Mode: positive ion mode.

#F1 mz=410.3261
81.0701 : 34 C6H9+
95.0855 : 28 C7H11+
107.0857 : 25 C8H11+
109.1013 : 28 C8H13+
121.1012 : 23 C9H13+
135.1168 : 22 C10H15+
149.1328 : 23 C11H17+
175.1483 : 22 C13H19+
238.2528 : 25 C16H32N+
357.2793 : 100 C24H37O2+
Interpretation: Composition C24H44NO4+; not identified further. Likely class: Steroids and steroid derivatives. (p = 1.00). Elutes at 5.8 min.

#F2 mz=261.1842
95.0856 : 22 C7H11+
105.0699 : 20 C8H9+
119.0855 : 29 C9H11+
133.1012 : 36 C10H13+
145.1011 : 17 C11H13+
147.1168 : 28 C11H15+
201.1638 : 25 C15H21+
225.1640 : 23 C17H21+
243.1744 : 17 C17H23O+
261.1848 : 100 precursor
Interpretation: Composition C17H25O2+; not identified further. (p = 1.00). Elutes at 5.8 min.

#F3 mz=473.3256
95.0855 : 46 C7H11+
121.1014 : 47 C9H13+
133.1010 : 34 C10H13+
149.1325 : 35 C11H17+
173.1328 : 51 C13H17+
175.1480 : 39 C13H19+
177.1637 : 56 C13H21+
189.1642 : 55 C14H21+
409.3108 : 60 C28H41O2+
473.3241 : 100 precursor
Interpretation: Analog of Platanic acid (CC(=O)C1CCC2(C(=O)O)CCC3(C)C(CCC4C5(C)CCC(O)C(C)(C)C5CCC43C)C12); mass difference +13.9793, +O -H2. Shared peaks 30, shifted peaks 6. That gives C29H44O5 ([M+H]+). Most simply CH2 oxidized to a carbonyl, position undetermined. The formula is firmer than the structure. Elutes at 5.8 min.

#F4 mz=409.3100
81.0703 : 59 C6H9+
95.0856 : 100 C7H11+
107.0859 : 60 C8H11+
109.1017 : 55 C8H13+
119.0856 : 66 C9H11+
121.1012 : 88 C9H13+
133.1017 : 59 C10H13+
147.1173 : 57 C11H15+
159.1173 : 75 C12H15+
201.1634 : 61 C15H21+
Interpretation: Composition C28H41O2+; not identified further. (p = 0.99). Elutes at 5.9 min.

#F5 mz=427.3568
95.0855 : 78 C7H11+
107.0856 : 62 C8H11+
109.1012 : 52 C8H13+
119.0856 : 90 C9H11+
121.1010 : 54 C9H13+
149.0964 : 50 C10H13O+
161.1326 : 62 C12H17+
201.1636 : 65 C15H21+
219.1746 : 100 C15H23O+
427.3562 : 45 precursor
Interpretation: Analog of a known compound (CC(=CCCC(C)C1CCC2(C)C3=CCC4C(C)(C)C(=O)CCC4(C)C3CCC12C)C(=O)O); mass difference -27.9949, -CO. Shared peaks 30, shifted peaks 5. Likely C29H46O2, observed as [M+H]+. The link is tentative. Elutes at 5.9 min.

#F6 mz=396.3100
60.0812 : 13 C3H10N+
69.0702 : 8 C5H9+
81.0701 : 7 C6H9+
85.0285 : 100 C4H5O2+
95.0856 : 6 C7H11+
119.0854 : 5 C9H11+
121.1013 : 6 C9H13+
161.1328 : 5 C12H17+
253.1947 : 10
396.3104 : 42 precursor
Interpretation: Composition C23H42NO4+; not identified further. Likely class: Fatty Acyls. (p = 1.00). Elutes at 5.9 min.

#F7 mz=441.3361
95.0854 : 84 C7H11+
107.0854 : 62 C8H11+
109.1012 : 69 C8H13+
119.0856 : 71 C9H11+
121.1010 : 73 C9H13+
149.0964 : 66 C10H13O+
155.0109 : 84
187.1481 : 71 C14H19+
233.1533 : 60 C15H21O2+
441.3383 : 100 precursor
Interpretation: Composition C29H45O3+; not identified further. (p = 1.00). Elutes at 5.9 min.

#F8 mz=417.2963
85.0284 : 34 C4H5O2+
95.0858 : 11 C7H11+
106.0498 : 38 C3H8NO3+
116.0343 : 20 C4H6NO3+
119.0853 : 57 C9H11+
120.0889 : 31
145.0608 : 100 C5H9N2O3+
284.2592 : 24 C17H34NO2+
312.2517 : 10
399.2842 : 12 C21H39N2O5+
Interpretation: Ion C21H41N2O6+, likely [M+H]+ of C21H40N2O6; structure open. Likely class: Carboxylic acids and derivatives. (p = 0.95). Elutes at 6.0 min.
Chance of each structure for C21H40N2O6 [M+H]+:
- CCCCCCCCCCCCCC(O)CC(=O)NCC(=O)NC(CO)C(=O)O (in silico), p=0.21
- CC(C)CCCCCCCCCCC(O)CC(=O)NCC(=O)NC(CO)C(=O)O (in silico), p=0.03
- not listed, p=0.76

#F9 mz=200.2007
57.0703 : 10 C4H9+
74.0966 : 12 C4H12N+
88.0757 : 16 C4H10NO+
102.0914 : 12 C5H12NO+
117.9595 : 12
145.1009 : 4
157.1013 : 5
158.1539 : 4 C9H20NO+
159.1170 : 11
200.2008 : 100 precursor
Interpretation: Ion C12H26NO+, likely [M+H]+ of C12H25NO; structure open. Likely class: Fatty Acyls. (p = 0.95). Elutes at 6.0 min.
Chance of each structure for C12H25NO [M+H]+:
- Dodecanamide, CCCCCCCCCCCC(N)=O, p=0.38
- N,N-Dimethyldecanamide, CCCCCCCCCC(=O)N(C)C, p=0.06
- not listed, p=0.56

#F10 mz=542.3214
81.0702 : 3
86.0965 : 18 C5H12N+
95.0857 : 2
104.1070 : 100 C5H14NO+
146.9818 : 22 C2H5NaO4P+
337.2735 : 4 C21H37O3+
483.2480 : 36 C23H41NaO7P+
484.2534 : 2
542.3259 : 7 precursor
Interpretation: Ion C26H50NNaO7P+, likely [M+Na]+ of C26H50NO7P; structure open. Likely class: Glycerophospholipids. (p = 0.99). Elutes at 6.0 min.

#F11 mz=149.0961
79.0544 : 14 C6H7+
81.0701 : 24 C6H9+
91.0544 : 8 C7H7+
93.0699 : 51 C7H9+
105.0699 : 13 C8H9+
107.0855 : 39 C8H11+
121.0284 : 8
121.0646 : 10 C8H9O+
121.1012 : 41 C9H13+
149.0962 : 100 precursor
Interpretation: Composition C10H13O+; not identified further. (p = 1.00). Elutes at 6.0 min.

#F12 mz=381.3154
69.0703 : 7 C5H9+
81.0702 : 7 C6H9+
95.0855 : 13 C7H11+
107.0848 : 9 C8H11+
109.1011 : 7 C8H13+
121.1012 : 7 C9H13+
149.1327 : 7 C11H17+
159.1171 : 10 C12H15+
363.3052 : 10 C27H39+
381.3168 : 100 precursor
Interpretation: Composition C27H41O+; not identified further. Likely class: Steroids and steroid derivatives. (p = 1.00). Elutes at 6.1 min.

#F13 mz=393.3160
95.0857 : 34 C7H11+
107.0855 : 31 C8H11+
109.1011 : 34 C8H13+
119.0856 : 26 C9H11+
121.1010 : 24 C9H13+
163.1482 : 34 C12H19+
253.1952 : 33 C19H25+
293.2270 : 26 C22H29+
375.3048 : 31 C28H39+
393.3135 : 100 precursor
Interpretation: Composition C28H41O+; not identified further. (p = 0.90). Elutes at 6.1 min.

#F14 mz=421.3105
95.0856 : 39 C7H11+
119.0855 : 40 C9H11+
121.1011 : 38 C9H13+
145.1012 : 45 C11H13+
173.1324 : 35 C13H17+
185.1324 : 62 C14H17+
187.1482 : 65 C14H19+
189.1637 : 34 C14H21+
199.1479 : 38 C15H19+
421.3087 : 100 precursor
Interpretation: Composition C29H41O2+; not identified further. (p = 0.99). Elutes at 6.1 min.

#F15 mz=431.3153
121.1013 : 21 C9H13+
147.1175 : 12 C11H15+
157.1021 : 19 C12H13+
159.1177 : 17 C12H15+
253.1949 : 56 C19H25+
255.2114 : 12 C19H27+
271.2055 : 100 C19H27O+
272.2110 : 13
413.3039 : 33 C27H41O3+
431.3182 : 13 precursor
Interpretation: Composition C27H43O4+; not identified further. Likely class: Steroids and steroid derivatives. (p = 1.00). Elutes at 6.2 min.

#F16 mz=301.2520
81.0701 : 26 C6H9+
107.0856 : 24 C8H11+
109.1014 : 28 C8H13+
135.1169 : 37 C10H15+
147.1166 : 34 C11H15+
161.1327 : 27 C12H17+
173.1328 : 32 C13H17+
189.1640 : 39 C14H21+
283.2412 : 100 C21H31+
301.2524 : 81 precursor
Interpretation: Composition C21H33O+; not identified further. Likely class: Steroids and steroid derivatives. (p = 1.00). Elutes at 6.2 min.

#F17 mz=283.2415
81.0700 : 9 C6H9+
95.0858 : 12 C7H11+
119.0855 : 9 C9H11+
135.1166 : 9 C10H15+
159.1165 : 9 C12H15+
173.1330 : 12 C13H17+
187.1483 : 8 C14H19+
201.1637 : 11 C15H21+
227.1794 : 8 C17H23+
283.2416 : 100 precursor
Interpretation: Composition C21H31+; not identified further. (p = 0.95). Elutes at 6.2 min.
Chance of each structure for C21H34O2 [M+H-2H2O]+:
- C=CC1CCC2C3C(O)CC4CC(O)CCC4(C)C3CCC12C, p=0.16
- C=CC1CCC2C3CCC4CC(O)CCC4(C)C3CC(O)C12C, p=0.09
- not listed, p=0.75

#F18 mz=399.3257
81.0702 : 52 C6H9+
95.0856 : 70 C7H11+
107.0855 : 40 C8H11+
109.1012 : 41 C8H13+
121.1012 : 43 C9H13+
135.1167 : 44 C10H15+
149.1326 : 41 C11H17+
161.1327 : 70 C12H17+
381.3173 : 37
399.3270 : 100 precursor
Interpretation: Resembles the [M+H-H2O]+ spectrum of 24(S)-hydroxycholesterol (CC(C)C(O)CCC(C)C1CCC2C3CC=C4CC(O)CCC4(C)C3CCC12C, m/z 385.3465); the precursor differs by +O -H2. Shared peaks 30, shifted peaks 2. Ion formula C27H43O2+. Reads as CH2 oxidized to a carbonyl. The link is tentative. Elutes at 6.2 min.

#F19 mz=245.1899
95.0855 : 18 C7H11+
105.0699 : 14 C8H9+
121.1011 : 12 C9H13+
133.1015 : 17 C10H13+
147.1167 : 14 C11H15+
161.1326 : 29 C12H17+
173.1324 : 48 C13H17+
175.1485 : 17 C13H19+
227.1795 : 28 C17H23+
245.1902 : 100 precursor
Interpretation: Composition C17H25O+; not identified further. (p = 0.99). Elutes at 6.2 min.

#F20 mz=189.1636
81.0701 : 17 C6H9+
95.0856 : 23 C7H11+
105.0699 : 23 C8H9+
107.0855 : 10 C8H11+
119.0855 : 34 C9H11+
133.1012 : 40 C10H13+
147.1169 : 25 C11H15+
161.1324 : 18 C12H17+
174.1042 : 28
189.1636 : 100 precursor
Interpretation: Composition C14H21+; not identified further. (p = 1.00). Elutes at 6.2 min.

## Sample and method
Source: Mus musculus
Instrument: Q Exactive
Study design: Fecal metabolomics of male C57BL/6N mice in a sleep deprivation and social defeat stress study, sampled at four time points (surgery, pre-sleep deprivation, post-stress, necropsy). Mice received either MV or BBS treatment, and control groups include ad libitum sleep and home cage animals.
Treatment: MV
Material: stool
Strain: C57BL/6N
Time: pre sleep deprivation
Latitude and longitude as deposited: 42.06 N, 87.67 W
Sleep: sleep deprivation
Extract: methanol-water (1:1)
Method: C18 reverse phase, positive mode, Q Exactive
Dataset: ONR Primary - Stool
